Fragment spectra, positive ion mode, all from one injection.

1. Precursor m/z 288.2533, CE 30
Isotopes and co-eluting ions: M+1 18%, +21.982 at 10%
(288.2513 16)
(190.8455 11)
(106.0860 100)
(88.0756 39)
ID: Ion formula C16H34NO3+; adduct and structure open. (p = 1.00). RT 808 s.
Fragment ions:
- 88.0756: C4H10NO+
- 106.0860: C4H12NO2+
- 288.2513: C16H34NO3+ (precursor)
Candidates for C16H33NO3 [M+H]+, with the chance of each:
- Lauryl diethanolamide, CCCCCCCCCCCC(=O)N(CCO)CCO 32%
- not listed 68%

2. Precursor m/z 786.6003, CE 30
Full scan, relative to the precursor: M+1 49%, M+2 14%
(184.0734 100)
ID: Ion formula C44H85NO8P+; adduct and structure open. Class: Glycerophospholipids. (p = 1.00). RT 812 s.
Fragment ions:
- 184.0734: C5H15NO4P+

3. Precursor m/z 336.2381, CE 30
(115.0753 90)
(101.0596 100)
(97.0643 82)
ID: Ion formula C16H34NO6+; adduct and structure open. (p = 0.99). RT 808 s.
Fragment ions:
- 97.0643: C6H9O+
- 101.0596: C5H9O2+
- 115.0753: C6H11O2+

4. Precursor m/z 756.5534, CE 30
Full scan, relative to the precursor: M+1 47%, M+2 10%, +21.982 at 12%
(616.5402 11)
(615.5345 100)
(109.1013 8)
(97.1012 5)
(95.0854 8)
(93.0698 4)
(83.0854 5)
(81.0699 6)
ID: Fragments are those of a phosphatidylethanolamine. Mass fits PE 37:3, C42H78NO8P, as [M+H]+. RT 812 s.
Fragment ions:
- 81.0699: C6H9+
- 83.0854: C6H11+
- 93.0698: C7H9+
- 95.0854: C7H11+
- 97.1012: C7H13+
- 109.1013: C8H13+
- 615.5345: C40H71O4+

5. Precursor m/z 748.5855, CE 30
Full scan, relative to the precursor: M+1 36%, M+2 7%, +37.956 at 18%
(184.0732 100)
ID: PC 33:0, C41H82NO8P, [M+H]+; phosphatidylcholine by its class-specific fragments. RT 809 s.
Fragment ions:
- 184.0732: C5H15NO4P+

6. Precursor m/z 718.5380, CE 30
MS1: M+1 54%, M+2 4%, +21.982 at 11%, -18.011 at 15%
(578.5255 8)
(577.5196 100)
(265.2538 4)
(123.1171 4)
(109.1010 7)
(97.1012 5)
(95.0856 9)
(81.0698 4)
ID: phosphatidylethanolamine; PE 34:1; C39H76NO8P; [M+H]+. RT 809 s.
Fragment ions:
- 81.0698: C6H9+
- 95.0856: C7H11+
- 97.1012: C7H13+
- 109.1010: C8H13+
- 123.1171: C9H15+
- 577.5196: C37H69O4+

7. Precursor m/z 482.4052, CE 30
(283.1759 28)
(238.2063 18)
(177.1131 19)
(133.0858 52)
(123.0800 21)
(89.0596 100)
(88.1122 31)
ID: Ion formula C25H56NO7+; adduct and structure open. Class: Organooxygen compounds. (p = 0.98). RT 808 s.
Fragment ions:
- 123.0800: C8H11O+

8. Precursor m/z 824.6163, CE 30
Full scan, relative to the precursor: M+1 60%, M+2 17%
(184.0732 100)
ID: C47H87NO8P+; most likely C47H86NO8P as [M+H]+. No structure assigned. Class: Glycerophospholipids. (p = 0.99). RT 813 s.
Fragment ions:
- 184.0732: C5H15NO4P+

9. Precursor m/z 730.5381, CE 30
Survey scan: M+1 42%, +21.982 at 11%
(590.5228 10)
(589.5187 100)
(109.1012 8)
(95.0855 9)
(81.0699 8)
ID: Level 3: PE 35:2 | C40H76NO8P | [M+H]+. Sum composition; the individual chains are not resolved. RT 807 s.
Fragment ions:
- 81.0699: C6H9+
- 95.0855: C7H11+
- 109.1012: C8H13+
- 589.5187: C38H69O4+

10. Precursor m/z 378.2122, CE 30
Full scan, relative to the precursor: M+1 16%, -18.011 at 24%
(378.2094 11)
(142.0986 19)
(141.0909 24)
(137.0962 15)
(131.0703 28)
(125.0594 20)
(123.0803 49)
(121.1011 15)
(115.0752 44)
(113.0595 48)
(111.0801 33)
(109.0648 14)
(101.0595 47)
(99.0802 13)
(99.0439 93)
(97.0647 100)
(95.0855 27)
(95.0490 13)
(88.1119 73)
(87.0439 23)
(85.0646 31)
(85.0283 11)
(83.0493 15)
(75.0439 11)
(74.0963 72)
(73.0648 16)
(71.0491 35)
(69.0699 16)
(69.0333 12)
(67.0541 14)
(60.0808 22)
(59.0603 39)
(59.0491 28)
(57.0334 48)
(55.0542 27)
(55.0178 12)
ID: Ion formula C17H32NO8+; adduct and structure open. (p = 0.91). RT 809 s.
Fragment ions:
- 55.0178: C3H3O+
- 55.0542: C4H7+
- 57.0334: C3H5O+
- 59.0491: C3H7O+
- 67.0541: C5H7+
- 69.0333: C4H5O+
- 69.0699: C5H9+
- 71.0491: C4H7O+
- 73.0648: C4H9O+
- 75.0439: C3H7O2+
- 83.0493: C5H7O+
- 85.0283: C4H5O2+
- 85.0646: C5H9O+
- 87.0439: C4H7O2+
- 95.0490: C6H7O+
- 95.0855: C7H11+
- 97.0647: C6H9O+
- 99.0439: C5H7O2+
- 99.0802: C6H11O+
- 101.0595: C5H9O2+
- 109.0648: C7H9O+
- 111.0801: C7H11O+
- 113.0595: C6H9O2+
- 115.0752: C6H11O2+
- 121.1011: C9H13+
- 123.0803: C8H11O+
- 125.0594: C7H9O2+
- 131.0703: C6H11O3+
- 137.0962: C9H13O+
- 141.0909: C8H13O2+
- 378.2094: C17H32NO8+ (precursor)

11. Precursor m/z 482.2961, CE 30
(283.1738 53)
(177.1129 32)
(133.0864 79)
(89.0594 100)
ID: Ion formula C22H44NO10+; adduct and structure open. (p = 0.97). RT 814 s.
Fragment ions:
- 89.0594: C4H9O2+
- 133.0864: C6H13O3+
- 283.1738: C12H27O7+

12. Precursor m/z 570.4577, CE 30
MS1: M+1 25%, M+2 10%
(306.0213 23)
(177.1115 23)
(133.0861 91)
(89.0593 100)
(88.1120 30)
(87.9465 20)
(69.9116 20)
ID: Ion formula C29H64NO9+; adduct and structure open. Class: Organooxygen compounds. (p = 0.97). RT 811 s.
Fragment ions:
- 89.0593: C4H9O2+
- 133.0861: C6H13O3+
- 177.1115: C8H17O4+

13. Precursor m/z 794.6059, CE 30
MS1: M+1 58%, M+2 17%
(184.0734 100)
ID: [M+H]+ of PC O-38:5, C46H84NO7P (rule-based lipid annotation). RT 810 s.
Fragment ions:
- 184.0734: C5H15NO4P+

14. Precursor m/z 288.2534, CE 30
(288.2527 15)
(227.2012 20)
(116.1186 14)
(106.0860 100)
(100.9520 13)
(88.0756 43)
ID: Lauryl diethanolamide, CCCCCCCCCCCC(=O)N(CCO)CCO or a close isomer (C16H33NO3, [M+H]+). (p = 0.98). RT 814 s.
Fragment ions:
- 88.0756: C4H10NO+
- 106.0860: C4H12NO2+
- 288.2527: C16H34NO3+ (precursor)
Candidates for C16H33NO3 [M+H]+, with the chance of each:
- Lauryl diethanolamide, CCCCCCCCCCCC(=O)N(CCO)CCO 16%
- not listed 84%

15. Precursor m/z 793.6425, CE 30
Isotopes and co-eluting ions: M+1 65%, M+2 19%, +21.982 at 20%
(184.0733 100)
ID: C43H90N2O8P+; most likely C43H86NO8P as [M+NH4]+. No structure assigned. Class: Glycerophospholipids. (p = 0.91). RT 812 s.
Fragment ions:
- 184.0733: C5H15NO4P+

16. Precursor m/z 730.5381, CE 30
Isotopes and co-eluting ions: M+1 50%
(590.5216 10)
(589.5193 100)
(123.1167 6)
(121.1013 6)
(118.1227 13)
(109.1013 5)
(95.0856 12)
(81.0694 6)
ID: C40H77NO8P+; most likely C40H76NO8P as [M+H]+. No structure assigned. Class: Glycerophospholipids. (p = 0.98). RT 814 s.
Fragment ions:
- 81.0694: C6H9+
- 95.0856: C7H11+
- 109.1013: C8H13+
- 118.1227: C6H16NO+
- 121.1013: C9H13+
- 123.1167: C9H15+
- 589.5193: C38H69O4+

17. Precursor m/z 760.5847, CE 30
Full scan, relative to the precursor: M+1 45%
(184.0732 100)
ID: C42H83NO8P+; most likely C42H82NO8P as [M+H]+. No structure assigned. Class: Glycerophospholipids. (p = 0.94). RT 812 s.
Fragment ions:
- 184.0732: C5H15NO4P+

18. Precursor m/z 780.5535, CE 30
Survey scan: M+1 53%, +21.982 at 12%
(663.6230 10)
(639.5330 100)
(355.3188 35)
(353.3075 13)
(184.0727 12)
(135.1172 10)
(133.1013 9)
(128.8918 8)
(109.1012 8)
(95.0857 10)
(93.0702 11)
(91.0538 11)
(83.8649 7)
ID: Ion formula C44H79NO8P+; adduct and structure open. Class: Glycerophospholipids. (p = 1.00). RT 812 s.
Fragment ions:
- 91.0538: C7H7+
- 93.0702: C7H9+
- 95.0857: C7H11+
- 109.1012: C8H13+
- 133.1013: C10H13+
- 135.1172: C10H15+
- 184.0727: C5H15NO4P+
- 353.3075: C25H39N+•
- 639.5330: C42H71O4+

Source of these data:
Organism or sample type: Caenorhabditis elegans
Mass spectrometer: Thermo Orbitrap ID-X Tribrid
Sample metadata: genotype: osm-8(dr170) mutant; material: whole worms (day 1 adults); method: positive mode lipidomics, C18; time: day 1 adult; medium: NGM plates with OP50, 51 mM NaCl; sample source: C.Elegans tissue
Data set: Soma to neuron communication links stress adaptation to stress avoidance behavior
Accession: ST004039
